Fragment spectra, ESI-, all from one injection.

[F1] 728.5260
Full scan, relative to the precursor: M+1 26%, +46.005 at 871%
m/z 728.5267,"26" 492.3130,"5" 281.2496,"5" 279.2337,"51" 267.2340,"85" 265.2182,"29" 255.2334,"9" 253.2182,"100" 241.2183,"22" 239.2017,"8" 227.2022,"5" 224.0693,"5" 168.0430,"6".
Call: Ion formula C40H75NO8P-; adduct and structure open. Estimated probability 1.00. RT 9.1 min. Collision energy 25.
Peak assignments: 728.5267: precursor | 281.2496: C18H33O2- | 279.2337: C18H31O2- | 267.2340: C17H31O2- | 265.2182: C17H29O2- | 255.2334: C16H31O2- | 253.2182: C16H29O2- | 241.2183: C15H29O2- | 239.2017: C15H27O2- | 227.2022: C14H27O2- | 224.0693: C7H15NO5P- | 168.0430: C4H11NO4P-

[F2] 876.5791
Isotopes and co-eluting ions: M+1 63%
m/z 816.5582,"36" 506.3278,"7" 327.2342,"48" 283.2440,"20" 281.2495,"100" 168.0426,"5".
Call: PC 18:1_22:6, C48H82NO8P, [M+HCOO]-; phosphatidylcholine by its class-specific fragments. Chain lengths come from the fragments; sn-positions and double-bond positions are open. RT 9.1 min. Collision energy 25.
Peak assignments: 816.5582: C47H79NO8P- (loss of C2H4O2) | 327.2342: C22H31O2- | 283.2440: C21H31- | 281.2495: C18H33O2-

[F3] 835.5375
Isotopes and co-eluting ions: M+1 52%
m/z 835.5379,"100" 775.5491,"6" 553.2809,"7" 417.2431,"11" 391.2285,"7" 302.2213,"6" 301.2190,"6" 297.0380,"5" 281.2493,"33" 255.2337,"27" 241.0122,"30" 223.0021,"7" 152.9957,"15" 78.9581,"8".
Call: phosphatidylinositol; PI 16:0_18:1; C43H81O13P; [M-H]-. RT 9.1 min. Collision energy 25.
Peak assignments: 835.5379: precursor | 553.2809: C25H46O11P- | 417.2431: C21H38O6P- | 391.2285: C26H31O3- | 301.2190: C20H29O2- | 281.2493: C18H33O2- | 255.2337: C16H31O2- | 241.0122: C6H10O8P- | 223.0021: C6H8O7P- | 152.9957: C3H6O5P-

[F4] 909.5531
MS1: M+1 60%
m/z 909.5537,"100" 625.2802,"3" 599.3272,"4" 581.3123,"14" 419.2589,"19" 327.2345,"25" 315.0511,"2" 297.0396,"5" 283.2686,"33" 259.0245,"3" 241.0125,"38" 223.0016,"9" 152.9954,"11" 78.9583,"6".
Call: C49H83O13P, seen as [M-H]-: PI 40:6. Only the total of carbons and double bonds is known. RT 9.2 min. Collision energy 25.
Peak assignments: 909.5537: precursor | 625.2802: C31H46O11P- | 581.3123: C27H50O11P- | 419.2589: C21H40O6P- | 327.2345: C22H31O2- | 315.0511: C16H11O7- | 297.0396: C9H14O9P- | 241.0125: C6H10O8P- | 223.0016: C6H8O7P- | 152.9954: C3H6O5P-

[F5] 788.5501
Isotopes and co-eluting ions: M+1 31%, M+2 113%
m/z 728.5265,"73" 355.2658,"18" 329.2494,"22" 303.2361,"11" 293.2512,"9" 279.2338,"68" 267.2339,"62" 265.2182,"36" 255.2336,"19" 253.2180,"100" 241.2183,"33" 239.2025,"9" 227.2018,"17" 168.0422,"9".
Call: Fragments are those of a phosphatidylcholine. Mass fits PC 33:2, C41H78NO8P, as [M+HCOO]-. Sum composition; the individual chains are not resolved. RT 9.2 min. Collision energy 25.
Peak assignments: 728.5265: C40H75NO8P- (loss of C2H4O2) | 355.2658: C24H35O2- | 329.2494: C22H33O2- | 279.2338: C18H31O2- | 267.2339: C17H31O2- | 265.2182: C17H29O2- | 255.2336: C16H31O2- | 253.2180: C16H29O2- | 241.2183: C15H29O2- | 239.2025: C15H27O2- | 227.2018: C14H27O2-

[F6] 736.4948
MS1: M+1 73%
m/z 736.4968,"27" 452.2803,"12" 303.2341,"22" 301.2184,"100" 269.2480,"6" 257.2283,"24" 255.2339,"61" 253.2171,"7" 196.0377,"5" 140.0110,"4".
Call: Head-group and chain ions give phosphatidylethanolamine: PE 16:0_20:5, C41H72NO8P, [M-H]-. Chain lengths come from the fragments; sn-positions and double-bond positions are open. RT 9.2 min. Collision energy 25.
Peak assignments: 736.4968: precursor | 452.2803: C21H43NO7P- | 303.2341: C20H31O2- | 301.2184: C20H29O2- | 257.2283: C19H29- | 255.2339: C16H31O2- | 253.2171: C16H29O2- | 196.0377: C5H11NO5P-

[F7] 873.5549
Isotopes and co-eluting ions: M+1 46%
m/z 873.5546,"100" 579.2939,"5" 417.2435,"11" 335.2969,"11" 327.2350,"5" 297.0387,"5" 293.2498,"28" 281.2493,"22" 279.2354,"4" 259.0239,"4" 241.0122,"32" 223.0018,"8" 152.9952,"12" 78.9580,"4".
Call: [M-H]- of PI 18:1_19:2, C46H83O13P (rule-based lipid annotation). RT 9.2 min. Collision energy 25.
Peak assignments: 873.5546: precursor | 417.2435: C21H38O6P- | 335.2969: C22H39O2- | 297.0387: C9H14O9P- | 293.2498: C19H33O2- | 281.2493: C18H33O2- | 259.0239: C6H12O9P- | 241.0122: C6H10O8P- | 223.0018: C6H8O7P-

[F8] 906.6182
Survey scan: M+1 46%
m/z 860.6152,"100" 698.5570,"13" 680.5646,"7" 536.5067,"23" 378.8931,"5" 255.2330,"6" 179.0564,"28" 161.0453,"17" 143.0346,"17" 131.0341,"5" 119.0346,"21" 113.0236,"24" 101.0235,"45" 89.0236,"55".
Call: Ion formula C47H88NO15-; adduct and structure open. Estimated probability 0.97. RT 9.2 min. Collision energy 25.
Peak assignments: 860.6152: C46H86NO13- (loss of CH2O2) | 680.5646: C44H74NO4- | 536.5067: C34H66NO3- | 255.2330: C16H31O2- | 179.0564: C6H11O6- | 161.0453: C6H9O5- | 143.0346: C6H7O4- | 119.0346: C4H7O4-

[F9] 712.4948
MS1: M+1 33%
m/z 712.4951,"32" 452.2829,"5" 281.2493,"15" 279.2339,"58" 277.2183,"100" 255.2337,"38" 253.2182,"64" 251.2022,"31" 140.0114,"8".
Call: Fragments are those of a phosphatidylethanolamine. Mass fits PE 34:3, C39H72NO8P, as [M-H]-. Only the total of carbons and double bonds is known. RT 9.2 min. Collision energy 25.
Peak assignments: 712.4951: precursor | 281.2493: C18H33O2- | 279.2339: C18H31O2- | 277.2183: C18H29O2- | 255.2337: C16H31O2- | 253.2182: C16H29O2- | 251.2022: C16H27O2- | 140.0114: C2H7NO4P-

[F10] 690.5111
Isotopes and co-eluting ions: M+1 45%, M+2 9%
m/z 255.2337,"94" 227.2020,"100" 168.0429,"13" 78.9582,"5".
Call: Likely formula C37H74NO8P ([M-H]-, ion C37H73NO8P-). Estimated probability 0.97. RT 9.2 min. Collision energy 25.
Peak assignments: 255.2337: C16H31O2- | 227.2020: C14H27O2- | 168.0429: C4H11NO4P-

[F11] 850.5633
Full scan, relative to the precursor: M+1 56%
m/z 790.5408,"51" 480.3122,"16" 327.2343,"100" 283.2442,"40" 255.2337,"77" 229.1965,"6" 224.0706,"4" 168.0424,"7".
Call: Lipid: PC 16:0_22:6 (C46H80NO8P, [M+HCOO]-). Double-bond positions are not determined. RT 9.2 min. Collision energy 25.
Peak assignments: 790.5408: C45H77NO8P- (loss of C2H4O2) | 327.2343: C22H31O2- | 283.2442: C21H31- | 255.2337: C16H31O2- | 229.1965: C17H25- | 224.0706: C7H15NO5P-

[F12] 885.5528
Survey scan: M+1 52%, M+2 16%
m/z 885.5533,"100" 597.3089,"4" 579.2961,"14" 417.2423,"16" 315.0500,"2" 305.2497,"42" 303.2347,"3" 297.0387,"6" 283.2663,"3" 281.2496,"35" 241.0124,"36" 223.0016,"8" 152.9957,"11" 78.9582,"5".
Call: Fragments are those of a phosphatidylinositol. Mass fits PI 18:1_20:3, C47H83O13P, as [M-H]-. Chain lengths come from the fragments; sn-positions and double-bond positions are open. RT 9.2 min. Collision energy 25.
Peak assignments: 885.5533: precursor | 579.2961: C27H48O11P- | 417.2423: C21H38O6P- | 315.0500: C9H16O10P- | 305.2497: C20H33O2- | 303.2347: C20H31O2- | 297.0387: C9H14O9P- | 281.2496: C18H33O2- | 241.0124: C6H10O8P- | 223.0016: C6H8O7P- | 152.9957: C3H6O5P-

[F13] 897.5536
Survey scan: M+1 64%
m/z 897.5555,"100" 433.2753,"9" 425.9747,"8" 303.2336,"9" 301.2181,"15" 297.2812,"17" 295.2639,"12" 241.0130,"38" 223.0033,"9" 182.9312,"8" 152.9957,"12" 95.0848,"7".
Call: phosphatidylinositol; PI 39:5; C48H83O13P; [M-H]-. RT 9.2 min. Collision energy 25.
Peak assignments: 897.5555: precursor | 433.2753: C29H37O3- | 303.2336: C20H31O2- | 301.2181: C20H29O2- | 297.2812: C19H37O2- | 241.0130: C6H10O8P- | 152.9957: C3H6O5P-

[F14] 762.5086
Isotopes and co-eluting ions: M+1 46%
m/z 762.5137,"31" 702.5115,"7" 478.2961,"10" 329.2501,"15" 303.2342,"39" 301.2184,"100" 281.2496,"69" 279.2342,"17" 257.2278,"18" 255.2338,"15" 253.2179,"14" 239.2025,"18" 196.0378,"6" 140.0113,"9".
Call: Head-group and chain ions give phosphatidylethanolamine: PE 18:1_20:5, C43H74NO8P, [M-H]-. Chain lengths come from the fragments; sn-positions and double-bond positions are open. RT 9.2 min. Collision energy 25.
Peak assignments: 762.5137: precursor | 478.2961: C23H45NO7P- | 329.2501: C22H33O2- | 303.2342: C20H31O2- | 301.2184: C20H29O2- | 281.2496: C18H33O2- | 279.2342: C18H31O2- | 257.2278: C19H29- | 255.2338: C16H31O2- | 253.2179: C16H29O2- | 239.2025: C15H27O2- | 196.0378: C5H11NO5P- | 140.0113: C2H7NO4P-

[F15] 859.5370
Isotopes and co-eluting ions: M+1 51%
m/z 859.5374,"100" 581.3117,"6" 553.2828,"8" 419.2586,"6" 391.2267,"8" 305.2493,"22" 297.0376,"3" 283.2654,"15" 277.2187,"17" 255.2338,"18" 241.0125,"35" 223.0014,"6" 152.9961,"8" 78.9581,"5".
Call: Fragments are those of a phosphatidylinositol. Mass fits PI 36:3, C45H81O13P, as [M-H]-. RT 9.2 min. Collision energy 25.
Peak assignments: 859.5374: precursor | 581.3117: C27H50O11P- | 419.2586: C21H40O6P- | 391.2267: C19H36O6P- | 305.2493: C20H33O2- | 283.2654: C18H35O2- | 277.2187: C18H29O2- | 255.2338: C16H31O2- | 241.0125: C6H10O8P- | 223.0014: C6H8O7P- | 152.9961: C3H6O5P-

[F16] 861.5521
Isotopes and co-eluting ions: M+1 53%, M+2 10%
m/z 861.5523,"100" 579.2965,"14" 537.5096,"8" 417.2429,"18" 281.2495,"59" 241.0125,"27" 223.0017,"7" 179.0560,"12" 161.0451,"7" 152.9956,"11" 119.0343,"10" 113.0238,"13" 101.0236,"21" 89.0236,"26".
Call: PI 18:1_18:1, C45H83O13P, [M-H]-; phosphatidylinositol by its class-specific fragments. Double-bond positions are not determined. RT 9.2 min. Collision energy 25.
Peak assignments: 861.5523: precursor | 579.2965: C27H48O11P- | 417.2429: C21H38O6P- | 281.2495: C18H33O2- | 241.0125: C6H10O8P- | 223.0017: C6H8O7P- | 179.0560: C6H11O6- | 161.0451: C6H9O5- | 152.9956: C3H6O5P- | 113.0238: C5H5O3-

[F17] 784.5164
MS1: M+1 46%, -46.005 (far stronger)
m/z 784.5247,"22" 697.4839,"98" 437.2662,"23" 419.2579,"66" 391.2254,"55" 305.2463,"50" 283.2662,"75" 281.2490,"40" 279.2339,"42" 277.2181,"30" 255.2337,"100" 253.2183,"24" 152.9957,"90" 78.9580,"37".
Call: Fragments are those of a phosphatidylserine. Mass fits PS 36:3, C42H76NO10P, as [M-H]-. Sum composition; the individual chains are not resolved. RT 9.2 min. Collision energy 25.
Peak assignments: 784.5247: precursor | 697.4839: C39H70O8P- (loss of C3H5NO2) | 419.2579: C21H40O6P- | 281.2490: C18H33O2- | 279.2339: C18H31O2- | 277.2181: C18H29O2- | 255.2337: C16H31O2- | 253.2183: C16H29O2- | 152.9957: C3H6O5P-

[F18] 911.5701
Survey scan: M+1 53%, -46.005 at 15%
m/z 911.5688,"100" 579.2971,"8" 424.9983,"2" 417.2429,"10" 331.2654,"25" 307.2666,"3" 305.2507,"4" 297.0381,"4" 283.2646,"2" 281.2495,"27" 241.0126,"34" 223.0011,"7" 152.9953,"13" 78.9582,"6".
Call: Head-group and chain ions give phosphatidylinositol: PI 18:1_22:4, C49H85O13P, [M-H]-. RT 9.3 min. Collision energy 25.
Peak assignments: 911.5688: precursor | 579.2971: C27H48O11P- | 417.2429: C21H38O6P- | 331.2654: C22H35O2- | 297.0381: C9H14O9P- | 283.2646: C18H35O2- | 281.2495: C18H33O2- | 241.0126: C6H10O8P- | 223.0011: C6H8O7P- | 152.9953: C3H6O5P-

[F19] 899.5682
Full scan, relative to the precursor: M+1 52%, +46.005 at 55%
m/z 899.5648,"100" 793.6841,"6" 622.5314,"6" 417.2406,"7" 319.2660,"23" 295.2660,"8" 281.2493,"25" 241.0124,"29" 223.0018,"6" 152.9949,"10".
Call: Head-group and chain ions give phosphatidylinositol: PI 18:1_21:3, C48H85O13P, [M-H]-. RT 9.3 min. Collision energy 25.
Peak assignments: 899.5648: precursor | 319.2660: C21H35O2- | 295.2660: C19H35O2- | 281.2493: C18H33O2- | 241.0124: C6H10O8P- | 223.0018: C6H8O7P-

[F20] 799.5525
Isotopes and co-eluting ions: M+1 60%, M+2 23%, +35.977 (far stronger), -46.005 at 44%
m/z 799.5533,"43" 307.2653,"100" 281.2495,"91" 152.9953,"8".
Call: Head-group and chain ions give phosphatidylglycerol (or its isomer BMP): PG 18:1_20:2, C44H81O10P, [M-H]-. Double-bond positions are not determined. RT 9.3 min. Collision energy 25.
Peak assignments: 799.5533: precursor | 307.2653: C20H35O2- | 281.2495: C18H33O2- | 152.9953: C3H6O5P-

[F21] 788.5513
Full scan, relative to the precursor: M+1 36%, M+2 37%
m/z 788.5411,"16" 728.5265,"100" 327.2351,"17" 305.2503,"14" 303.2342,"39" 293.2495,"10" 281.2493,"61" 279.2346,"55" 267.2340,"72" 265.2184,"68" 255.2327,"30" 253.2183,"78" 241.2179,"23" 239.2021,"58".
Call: Likely formula C41H78NO8P ([M+HCOO]-, ion C42H79NO10P-). Estimated probability 0.92. RT 9.3 min. Collision energy 25.
Peak assignments: 788.5411: precursor | 728.5265: C40H75NO8P- (loss of C2H4O2) | 305.2503: C20H33O2- | 303.2342: C20H31O2- | 293.2495: C19H33O2- | 281.2493: C18H33O2- | 279.2346: C18H31O2- | 267.2340: C17H31O2- | 265.2184: C17H29O2- | 253.2183: C16H29O2- | 241.2179: C15H29O2- | 239.2021: C15H27O2-

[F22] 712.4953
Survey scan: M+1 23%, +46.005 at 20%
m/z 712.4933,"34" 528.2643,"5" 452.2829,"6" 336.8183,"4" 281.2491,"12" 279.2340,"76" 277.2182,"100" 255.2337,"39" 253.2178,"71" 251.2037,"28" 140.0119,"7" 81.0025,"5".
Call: phosphatidylethanolamine; PE 34:3; C39H72NO8P; [M-H]-. Only the total of carbons and double bonds is known. RT 9.3 min. Collision energy 25.
Peak assignments: 712.4933: precursor | 281.2491: C18H33O2- | 279.2340: C18H31O2- | 277.2182: C18H29O2- | 255.2337: C16H31O2- | 253.2178: C16H29O2- | 140.0119: C2H7NO4P-

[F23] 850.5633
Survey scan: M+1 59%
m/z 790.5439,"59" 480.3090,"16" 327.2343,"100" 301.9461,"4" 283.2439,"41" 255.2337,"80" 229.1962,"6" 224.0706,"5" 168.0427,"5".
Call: Head-group and chain ions give phosphatidylcholine: PC 16:0_22:6, C46H80NO8P, [M+HCOO]-. Double-bond positions are not determined. RT 9.3 min. Collision energy 25.
Peak assignments: 790.5439: C45H77NO8P- (loss of C2H4O2) | 327.2343: C22H31O2- | 283.2439: C21H31- | 255.2337: C16H31O2- | 229.1962: C17H25- | 224.0706: C7H15NO5P- | 168.0427: C4H11NO4P-

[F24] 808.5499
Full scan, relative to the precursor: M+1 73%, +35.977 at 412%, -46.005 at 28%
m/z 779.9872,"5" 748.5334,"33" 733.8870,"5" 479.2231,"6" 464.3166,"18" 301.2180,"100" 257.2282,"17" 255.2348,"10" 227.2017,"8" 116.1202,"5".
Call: Ion formula C45H79NO9P-; adduct and structure open. Estimated probability 0.99. RT 9.3 min. Collision energy 25.
Peak assignments: 479.2231: C25H36O7P- | 464.3166: C23H47NO6P- | 301.2180: C20H29O2- | 257.2282: C19H29- | 227.2017: C14H27O2-

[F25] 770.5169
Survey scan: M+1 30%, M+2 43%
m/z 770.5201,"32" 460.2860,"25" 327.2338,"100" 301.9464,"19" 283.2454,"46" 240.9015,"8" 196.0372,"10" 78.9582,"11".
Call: Lipid PE O-40:9 (C45H74NO7P, [M-H]-); chains and positions are not fixed. Estimated probability 0.95. RT 9.3 min. Collision energy 25.
Peak assignments: 770.5201: precursor | 327.2338: C22H31O2-

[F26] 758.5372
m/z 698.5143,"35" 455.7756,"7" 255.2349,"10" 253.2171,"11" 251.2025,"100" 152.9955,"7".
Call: Likely formula C40H76NO7P ([M+HCOO]-, ion C41H77NO9P-). Estimated probability 0.91. RT 9.3 min. Collision energy 25.
Peak assignments: 698.5143: C39H73NO7P- (loss of C2H4O2) | 253.2171: C16H29O2- | 251.2025: C16H27O2- | 152.9955: C3H6O5P-

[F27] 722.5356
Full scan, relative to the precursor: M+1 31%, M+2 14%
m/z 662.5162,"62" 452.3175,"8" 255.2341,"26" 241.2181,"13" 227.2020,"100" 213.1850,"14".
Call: Likely formula C37H76NO7P ([M+HCOO]-, ion C38H77NO9P-). Estimated probability 0.97. RT 9.3 min. Collision energy 25.
Peak assignments: 662.5162: C36H73NO7P- (loss of C2H4O2) | 255.2341: C16H31O2- | 241.2181: C15H29O2- | 227.2020: C14H27O2-

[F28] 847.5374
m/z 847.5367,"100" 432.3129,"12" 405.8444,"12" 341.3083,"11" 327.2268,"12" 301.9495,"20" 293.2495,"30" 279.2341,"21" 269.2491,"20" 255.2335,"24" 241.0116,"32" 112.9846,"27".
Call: [M-H]- of PI 35:2, C44H81O13P (rule-based lipid annotation). Only the total of carbons and double bonds is known. RT 9.3 min. Collision energy 25.
Peak assignments: 847.5367: precursor | 293.2495: C19H33O2- | 279.2341: C18H31O2- | 269.2491: C17H33O2- | 255.2335: C16H31O2-

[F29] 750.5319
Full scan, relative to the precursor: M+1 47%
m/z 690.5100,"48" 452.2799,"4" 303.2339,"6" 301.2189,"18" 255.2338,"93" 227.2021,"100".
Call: Level 3: PC 14:0_16:0 | C38H76NO8P | [M+HCOO]-. Branching and the place of the chain on the backbone are not determined. RT 9.3 min. Collision energy 25.
Peak assignments: 690.5100: C37H73NO8P- (loss of C2H4O2) | 452.2799: C21H43NO7P- | 303.2339: C20H31O2- | 301.2189: C20H29O2- | 255.2338: C16H31O2- | 227.2021: C14H27O2-

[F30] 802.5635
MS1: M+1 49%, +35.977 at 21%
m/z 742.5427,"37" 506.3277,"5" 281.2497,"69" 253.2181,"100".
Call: Level 3: PC 16:1_18:1 | C42H80NO8P | [M+HCOO]-. Double-bond positions are not determined. RT 9.3 min. Collision energy 25.
Peak assignments: 742.5427: C41H77NO8P- (loss of C2H4O2) | 506.3277: C25H49NO7P- | 281.2497: C18H33O2- | 253.2181: C16H29O2-

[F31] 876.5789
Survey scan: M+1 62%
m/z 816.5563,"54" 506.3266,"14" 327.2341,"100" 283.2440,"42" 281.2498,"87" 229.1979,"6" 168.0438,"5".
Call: phosphatidylcholine; PC 18:1_22:6; C48H82NO8P; [M+HCOO]-. Double-bond positions are not determined. RT 9.4 min. Collision energy 25.
Peak assignments: 816.5563: C47H79NO8P- (loss of C2H4O2) | 506.3266: C25H49NO7P- | 327.2341: C22H31O2- | 283.2440: C21H31- | 281.2498: C18H33O2- | 168.0438: C4H11NO4P-

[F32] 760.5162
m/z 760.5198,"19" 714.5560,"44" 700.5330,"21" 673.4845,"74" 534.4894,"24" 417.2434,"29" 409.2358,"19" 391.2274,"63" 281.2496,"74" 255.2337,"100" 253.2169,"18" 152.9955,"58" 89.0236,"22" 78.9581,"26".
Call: Likely formula C40H76NO10P ([M-H]-, ion C40H75NO10P-). Estimated probability 1.00. RT 9.4 min. Collision energy 25.
Peak assignments: 760.5198: precursor | 673.4845: C37H70O8P- (loss of C3H5NO2) | 534.4894: C34H64NO3- | 417.2434: C21H38O6P- | 391.2274: C19H36O6P- | 281.2496: C18H33O2- | 255.2337: C16H31O2- | 152.9955: C3H6O5P-

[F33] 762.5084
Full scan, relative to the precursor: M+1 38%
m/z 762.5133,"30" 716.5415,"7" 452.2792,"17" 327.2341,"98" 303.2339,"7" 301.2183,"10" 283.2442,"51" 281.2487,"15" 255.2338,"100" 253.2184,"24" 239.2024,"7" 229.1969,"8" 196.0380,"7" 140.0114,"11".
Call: [M-H]- of PE 16:0_22:6, C43H74NO8P (rule-based lipid annotation). Double-bond positions are not determined. RT 9.4 min. Collision energy 25.
Peak assignments: 762.5133: precursor | 452.2792: C21H43NO7P- | 327.2341: C22H31O2- | 303.2339: C20H31O2- | 301.2183: C20H29O2- | 283.2442: C21H31- | 281.2487: C18H33O2- | 255.2338: C16H31O2- | 253.2184: C16H29O2- | 239.2024: C15H27O2- | 229.1969: C17H25- | 196.0380: C5H11NO5P- | 140.0114: C2H7NO4P-

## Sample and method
Sample origin: Homo sapiens
Mass spectrometer: ABI Sciex 6600 TripleTOF
Preparation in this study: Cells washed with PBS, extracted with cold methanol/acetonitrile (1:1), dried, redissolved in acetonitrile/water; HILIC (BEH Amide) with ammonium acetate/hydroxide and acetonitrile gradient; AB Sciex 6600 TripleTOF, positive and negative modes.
Genotype: circLARP2 knockout
Material: Cultured cells
Strain: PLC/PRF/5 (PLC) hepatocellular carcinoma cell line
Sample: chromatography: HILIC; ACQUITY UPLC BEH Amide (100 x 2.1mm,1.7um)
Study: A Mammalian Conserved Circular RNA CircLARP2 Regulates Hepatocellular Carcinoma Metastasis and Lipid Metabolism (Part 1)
